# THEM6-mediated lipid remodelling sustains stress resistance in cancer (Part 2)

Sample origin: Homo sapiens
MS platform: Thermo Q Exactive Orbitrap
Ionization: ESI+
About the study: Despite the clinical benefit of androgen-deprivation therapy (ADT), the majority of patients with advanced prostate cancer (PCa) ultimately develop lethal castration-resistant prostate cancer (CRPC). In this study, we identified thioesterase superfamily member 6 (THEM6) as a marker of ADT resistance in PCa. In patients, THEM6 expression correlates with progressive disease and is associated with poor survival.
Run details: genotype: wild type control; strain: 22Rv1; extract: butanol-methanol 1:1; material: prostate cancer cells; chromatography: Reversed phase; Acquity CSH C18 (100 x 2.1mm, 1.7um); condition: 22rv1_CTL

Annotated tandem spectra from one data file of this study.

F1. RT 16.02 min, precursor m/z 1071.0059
top (60-100%): m/z 771.727 [C51H95O4+]
mid (5-25%): m/z 83.086 [C6H11+], 95.086 [C7H11+], 97.101 [C7H13+], 183.041, 190.000, 218.043, 431.171, 441.749, 524.641, 568.552, 577.512, 603.536 [C39H71O4+], 657.867, 659.596 [C43H79O4+], 687.625, 799.746 [C52H97NO4+•], 1024.571
Assignment: Likely formula C69H128O6 ([M+NH4]+, ion C69H132NO6+). Class: Glycerolipids. Estimated probability 1.00.

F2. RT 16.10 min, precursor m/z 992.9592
top (60-100%): m/z 579.536 [C37H71O4+], 691.662 [C45H87O4+], 719.693 [C47H91O4+]
mid (5-25%): m/z 71.086 [C5H11+], 94.007, 95.086 [C7H11+], 115.976, 208.856, 239.236 [C16H31O+], 270.087, 431.128, 467.160, 530.663, 613.589
Assignment: Level 3: TG 60:0 | C63H122O6 | [M+NH4]+.

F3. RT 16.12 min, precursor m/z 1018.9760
top (60-100%): m/z 605.552 [C39H73O4+], 717.680, 719.692 [C47H91O4+], 745.709 [C49H93O4+]
high (25-60%): m/z 577.518 [C37H69O4+], 691.655
mid (5-25%): m/z 71.086 [C5H11+], 81.070 [C6H9+], 95.086 [C7H11+], 97.101 [C7H13+], 109.101 [C8H13+], 111.117 [C8H15+], 265.252 [C18H33O+], 537.237, 562.737, 605.460, 689.640, 937.466
low (0-5%): m/z 125.032
Assignment: Level 3: TG 62:1 | C65H124O6 | [M+NH4]+.

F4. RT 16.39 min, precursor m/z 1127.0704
top (60-100%): m/z 827.789 [C55H103O4+]
high (25-60%): m/z 715.656, 853.789 [C56H103NO4+•]
mid (5-25%): m/z 241.066, 603.539, 605.546
Assignment: The ion is C73H140NO6+. Class: Glycerolipids. Estimated probability 0.92.

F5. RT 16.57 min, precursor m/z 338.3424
top (60-100%): m/z 338.342 [precursor]
high (25-60%): m/z 303.304 [C22H39+], 321.316 [C22H41O+]
mid (5-25%): m/z 57.070 [C4H9+], 69.070 [C5H9+], 71.086 [C5H11+], 81.070 [C6H9+], 83.086 [C6H11+], 95.086 [C7H11+], 97.101 [C7H13+], 109.101 [C8H13+], 111.117 [C8H15+], 114.091 [C6H12NO+], 123.117 [C9H15+], 135.117 [C10H15+], 149.133 [C11H17+], 163.148 [C12H19+], 200.913, 303.266
low (0-5%): m/z 60.081 [C3H10N+], 145.813
Assignment: Likely formula C22H43NO ([M+H]+, ion C22H44NO+). Class: Fatty Acyls. Estimated probability 0.95.

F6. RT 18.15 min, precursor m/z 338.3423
top (60-100%): m/z 338.342 [precursor]
high (25-60%): m/z 303.305 [C22H39+], 321.314 [C22H41O+]
mid (5-25%): m/z 57.070 [C4H9+], 81.070 [C6H9+], 83.086 [C6H11+], 95.086 [C7H11+], 97.101 [C7H13+], 97.969, 102.061, 111.081 [C7H11O+], 111.117 [C8H15+], 121.102 [C9H13+], 123.117 [C9H15+], 135.117 [C10H15+], 149.133 [C11H17+], 172.073, 226.866, 287.001
Assignment: The ion is C22H44NO+. Class: Fatty Acyls. Estimated probability 1.00.
